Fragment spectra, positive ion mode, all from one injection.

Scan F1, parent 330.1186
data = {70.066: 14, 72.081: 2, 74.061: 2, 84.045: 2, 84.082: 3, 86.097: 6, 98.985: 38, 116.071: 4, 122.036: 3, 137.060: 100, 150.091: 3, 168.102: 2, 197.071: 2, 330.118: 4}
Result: No confident match or formula. Collision energy 27.5.

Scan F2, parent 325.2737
data = {55.055: (18, "C4H7+"), 67.055: (33, "C5H7+"), 69.071: (34, "C5H9+"), 81.071: (100, "C6H9+"), 93.070: (32, "C7H9+"), 95.086: (96, "C7H11+"), 107.086: (24, "C8H11+"), 109.102: (39, "C8H13+"), 111.081: (59, "C7H11O+"), 121.101: (19, "C9H13+"), 123.117: (56, "C9H15+"), 137.133: (34, "C10H17+"), 149.133: (22, "C11H17+"), 307.263: 18}
Result: Level 3: related to FA 18:2;O, with +C2H4 (+28.0313 Da). 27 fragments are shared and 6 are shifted. Formula C20H36O3, [M+H]+. Suggests C2H4 more (chain two carbons longer, or two methyls). The link is tentative. Collision energy 27.5.

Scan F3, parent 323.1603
data = {79.055: (5, "C6H7+"), 81.058: 3, 81.071: (5, "C6H9+"), 96.081: (11, "C6H10N+"), 106.065: 2, 111.081: 2, 123.117: 2, 124.076: (37, "C7H10NO+"), 136.076: (61, "C8H10NO+"), 138.091: 2, 161.060: 2, 164.071: (100, "C9H10NO2+"), 182.081: (72, "C9H12NO3+"), 291.101: 2}
Result: Best ion formula, uncertain: C16H23N2O5+. Collision energy 27.5.

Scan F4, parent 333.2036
data = {67.055: (3, "C5H7+"), 69.071: (3, "C5H9+"), 79.055: (3, "C6H7+"), 81.071: (4, "C6H9+"), 91.055: (5, "C7H7+"), 97.065: (4, "C6H9O+"), 98.985: 5, 105.070: (10, "C8H9+"), 119.086: (4, "C9H11+"), 133.102: (8, "C10H13+"), 147.117: (5, "C11H15+"), 247.130: 4, 315.194: (8, "C18H28NaO3+ (loss of H2O)"), 333.204: (100, "C18H30NaO4+ (precursor)")}
Result: Ion C18H30NaO4+, likely [M+Na]+ of C18H30O4; structure open. Collision energy 27.5.

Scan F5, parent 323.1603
data = {70.066: (18, "C4H8N+"), 84.081: (14, "C5H10N+"), 86.097: (14, "C5H12N+"), 108.081: (17, "C7H10N+"), 120.081: (16, "C8H10N+"), 124.076: (15, "C7H10NO+"), 136.076: (100, "C8H10NO+"), 162.055: (25, "C9H8NO2+"), 164.071: (42, "C9H10NO2+"), 241.134: (23, "C15H17N2O+ (loss of CH6O4)"), 259.144: (28, "C15H19N2O2+ (loss of CH2O2 + H2O)"), 269.129: (37, "C16H17N2O2+ (loss of 3 H2O)"), 287.139: (41, "C16H19N2O3+ (loss of 2 H2O)"), 305.150: (65, "C16H21N2O4+ (loss of H2O)")}
Result: Ion C16H23N2O5+, likely [M+H]+ of C16H22N2O5; structure open. Collision energy 27.5.

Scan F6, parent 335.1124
data = {53.039: 1, 57.071: 1, 69.034: 4, 81.034: 4, 81.070: 2, 85.029: 3, 85.065: 2, 93.071: 1, 97.029: 2, 103.055: (36, "C8H7+"), 109.029: 3, 127.039: 4, 131.049: (100, "C9H7O+"), 132.052: 2}
Result: Composition C17H19O7+; not identified further. Class: Cinnamic acids and derivatives. Collision energy 27.5.

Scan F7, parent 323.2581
data = {81.071: (91, "C6H9+"), 93.071: (36, "C7H9+"), 95.086: (68, "C7H11+"), 111.081: (45, "C7H11O+"), 123.117: (46, "C9H15+"), 136.076: 49, 137.060: (100, "C8H9O2+"), 161.060: 67, 164.071: 89, 182.082: 60, 199.076: 37, 203.086: 36, 231.081: 41, 291.102: 67}
Result: Composition C20H35O3+; not identified further. Collision energy 27.5.

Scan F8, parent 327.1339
data = {98.985: 63, 107.050: (100, "C7H7O+"), 130.065: (30, "C9H8N+"), 131.049: 4, 132.045: (10, "C8H6NO+"), 133.065: (6, "C9H9O+"), 137.060: (15, "C8H9O2+"), 157.076: (19, "C10H9N2+"), 158.060: (25, "C10H8NO+"), 163.075: (7, "C10H11O2+"), 174.993: 7, 175.087: (39, "C10H11N2O+"), 203.082: (35, "C11H11N2O2+"), 221.092: (36, "C11H13N2O3+")}
Result: Ion C18H19N2O4+, likely [M+H]+ of C18H18N2O4; structure open. Collision energy 27.5.

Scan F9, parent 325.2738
data = {55.055: (32, "C4H7+"), 67.055: (30, "C5H7+"), 69.071: (82, "C5H9+"), 79.055: (20, "C6H7+"), 81.071: (76, "C6H9+"), 83.086: (37, "C6H11+"), 93.071: (100, "C7H9+"), 95.086: (73, "C7H11+"), 107.086: (31, "C8H11+"), 109.102: (52, "C8H13+"), 111.081: (58, "C7H11O+"), 121.102: (52, "C9H13+"), 123.117: (29, "C9H15+"), 325.274: (41, "C20H37O3+ (precursor)")}
Result: Composition C20H37O3+; not identified further. Collision energy 27.5.

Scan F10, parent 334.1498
data = {55.055: (5, "C4H7+"), 69.034: (6, "C4H5O+"), 81.071: (17, "C6H9+"), 83.086: (7, "C6H11+"), 85.029: (16, "C4H5O2+"), 86.097: (4, "C5H12N+"), 97.029: (6, "C5H5O2+"), 109.065: (17, "C7H9O+"), 126.092: (45, "C7H12NO+"), 127.076: (20, "C7H11O2+"), 130.086: (5, "C6H12NO2+"), 154.086: (59, "C8H12NO2+"), 155.070: (36, "C8H11O3+"), 172.097: (100, "C8H14NO3+")}
Result: Composition C14H24NO8+; not identified further. Collision energy 27.5.

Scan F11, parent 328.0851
data = {57.034: 2, 61.029: (5, "C2H5O2+"), 69.034: (10, "C4H5O+"), 81.034: 3, 85.029: (26, "C4H5O2+"), 86.097: 2, 97.029: (9, "C5H5O2+"), 98.985: 9, 109.029: 2, 127.039: 4, 145.050: (5, "C6H9O4+"), 148.022: (85, "C8H6NS+"), 166.032: (100, "C8H8NOS+"), 328.086: (2, "C14H18NO6S+ (precursor)")}
Result: Ion C14H18NO6S+, likely [M+H]+ of C14H17NO6S; structure open. Class: Organooxygen compounds. Collision energy 27.5.
Candidates for C14H17NO6S [M+H]+, with the chance of each: OCC1OC(OCc2nc3ccccc3s2)C(O)C(O)C1O (in silico) (0.20) | not listed (0.80)

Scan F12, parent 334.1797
data = {56.050: (19, "C3H6N+"), 61.012: (14, "C2H5S+"), 70.066: (7, "C4H8N+"), 82.066: (22, "C5H8N+"), 86.097: (13, "C5H12N+"), 104.053: (23, "C4H10NS+"), 107.050: (100, "C7H7O+"), 116.071: (7, "C5H10NO2+"), 120.081: (7, "C8H10N+"), 122.027: (33, "C3H8NO2S+"), 127.087: (88, "C6H11N2O+"), 175.090: (48, "C7H15N2OS+"), 203.085: (14, "C8H15N2O2S+"), 228.069: 6}
Result: Ion C14H28N3O4S+, likely [M+H]+ of C14H27N3O4S; structure open. Collision energy 27.5.
Candidates for C14H27N3O4S [M+H]+, with the chance of each: Ala-Met-Ile, CCC(C)C(NC(=O)C(CCSC)NC(=O)C(C)N)C(=O)O (0.25) | not listed (0.75)

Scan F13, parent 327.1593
data = {98.985: 74, 103.055: (23, "C8H7+"), 105.070: (12, "C8H9+"), 122.037: 8, 131.049: (24, "C9H7O+"), 133.065: (36, "C9H9O+"), 135.081: (12, "C9H11O+"), 137.060: (100, "C8H9O2+"), 145.065: (7, "C10H9O+"), 151.076: (13, "C9H11O2+"), 163.076: (56, "C10H11O2+"), 174.992: 7, 295.133: (10, "C19H19O3+ (loss of CH4O)"), 327.159: (8, "C20H23O4+ (precursor)")}
Result: Composition C20H23O4+; not identified further. Collision energy 27.5.
Candidates, with the chance of each: Secoisolariciresinol, COc1cc(CC(CO)C(CO)Cc2ccc(O)c(OC)c2)ccc1O as [M+H-2H2O]+ (0.30) | COc1ccc2c(c1)CC(C1COc3ccc(OC)cc3C1)CO2 as [M+H]+ (0.03) | not listed (0.67)

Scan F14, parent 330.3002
data = {55.055: (31, "C4H7+"), 57.071: (16, "C4H9+"), 60.045: (41, "C2H6NO+"), 67.055: (78, "C5H7+"), 69.071: (36, "C5H9+"), 81.071: (88, "C6H9+"), 83.086: (31, "C6H11+"), 95.086: (79, "C7H11+"), 97.102: (20, "C7H13+"), 98.985: 65, 109.102: (33, "C8H13+"), 284.295: 43, 294.279: (35, "C19H36NO+ (loss of 2 H2O)"), 312.290: (100, "C19H38NO2+ (loss of H2O)")}
Result: Ion C19H40NO3+, likely [M+H]+ of C19H39NO3; structure open. Collision energy 27.5.
Candidates for C19H39NO3 [M+H]+, with the chance of each: N-[(2S,3R)-1,3-dihydroxyoctadecan-2-yl]formamide, CCCCCCCCCCCCCCCC(O)C(CO)NC=O (0.26) | not listed (0.74)

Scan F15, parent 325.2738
data = {55.055: (30, "C4H7+"), 67.055: (30, "C5H7+"), 69.071: (77, "C5H9+"), 81.071: (85, "C6H9+"), 83.086: (34, "C6H11+"), 91.055: (19, "C7H7+"), 93.070: (100, "C7H9+"), 95.086: (78, "C7H11+"), 107.086: (29, "C8H11+"), 109.102: (41, "C8H13+"), 111.081: (60, "C7H11O+"), 121.101: (48, "C9H13+"), 123.117: (26, "C9H15+"), 325.274: (38, "C20H37O3+ (precursor)")}
Result: Composition C20H37O3+; not identified further. Collision energy 27.5.

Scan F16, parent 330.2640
data = {55.055: (54, "C4H7+"), 67.055: (23, "C5H7+"), 69.071: (12, "C5H9+"), 79.055: (16, "C6H7+"), 81.071: (19, "C6H9+"), 83.086: (35, "C6H11+"), 93.071: (11, "C7H9+"), 97.102: (66, "C7H13+"), 98.985: 90, 107.086: (18, "C8H11+"), 125.096: (56, "C8H13O+"), 171.102: (17, "C9H15O3+"), 189.112: (100, "C9H17O4+"), 277.216: (51, "C18H29O2+ (loss of 2 H2O + NH3)")}
Result: Ion C18H36NO4+, likely [M+NH4]+ of C18H32O4; structure open. Collision energy 27.5.

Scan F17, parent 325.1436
data = {91.055: (10, "C7H7+"), 115.055: (10, "C9H7+"), 117.070: (10, "C9H9+"), 129.070: (11, "C10H9+"), 131.049: (12, "C9H7O+"), 137.060: (93, "C8H9O2+"), 141.070: (17, "C11H9+"), 147.080: (29, "C10H11O+"), 163.076: (14, "C10H11O2+"), 169.065: (25, "C12H9O+"), 175.075: (100, "C11H11O2+"), 189.091: (13, "C12H13O2+"), 201.091: (12, "C13H13O2+"), 325.143: (66, "C20H21O4+ (precursor)")}
Result: Composition C20H21O4+; not identified further. Collision energy 27.5.

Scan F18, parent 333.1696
data = {55.055: (22, "C4H7+"), 81.071: (17, "C6H9+"), 95.086: (16, "C7H11+"), 98.985: 21, 123.044: (17, "C7H7O2+"), 161.060: (35, "C10H9O2+"), 173.060: (100, "C11H9O2+"), 187.075: (47, "C12H11O2+"), 199.075: (45, "C13H11O2+"), 203.070: (16, "C12H11O3+"), 213.091: (23, "C14H13O2+"), 269.154: (38, "C18H21O2+ (loss of CH2O2 + H2O)"), 315.159: (92, "C19H23O4+ (loss of H2O)"), 333.173: (17, "C19H25O5+ (precursor)")}
Result: Composition C19H25O5+; not identified further. Collision energy 27.5.

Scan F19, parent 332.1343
data = {67.055: 3, 69.034: (8, "C4H5O+"), 85.029: (9, "C4H5O2+"), 97.029: (5, "C5H5O2+"), 106.066: (5, "C7H8N+"), 108.081: (100, "C7H10N+"), 123.068: 4, 124.076: (16, "C7H10NO+"), 134.060: (11, "C8H8NO+"), 136.076: (14, "C8H10NO+"), 152.071: (71, "C8H10NO2+"), 170.081: (9, "C8H12NO3+"), 314.124: (37, "C14H20NO7+ (loss of H2O)"), 332.134: (55, "C14H22NO8+ (precursor)")}
Result: Composition C14H22NO8+; not identified further. Class: Pyridines and derivatives. Collision energy 27.5.

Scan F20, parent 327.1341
data = {70.066: 2, 89.060: 2, 98.985: 77, 107.050: (100, "C7H7O+"), 130.065: (34, "C9H8N+"), 132.045: (13, "C8H6NO+"), 137.060: 2, 157.076: (32, "C10H9N2+"), 158.060: (32, "C10H8NO+"), 174.992: 9, 175.087: (48, "C10H11N2O+"), 203.082: (56, "C11H11N2O2+"), 204.066: 3, 221.092: (35, "C11H13N2O3+")}
Result: Ion C18H19N2O4+, likely [M+H]+ of C18H18N2O4; structure open. Collision energy 27.5.

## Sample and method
Species named by the depositors: Bletilla striata
MS platform: Q Exactive
Dataset: Reference metabolome of Bletilla striata, several tissues, redundant spectra removed
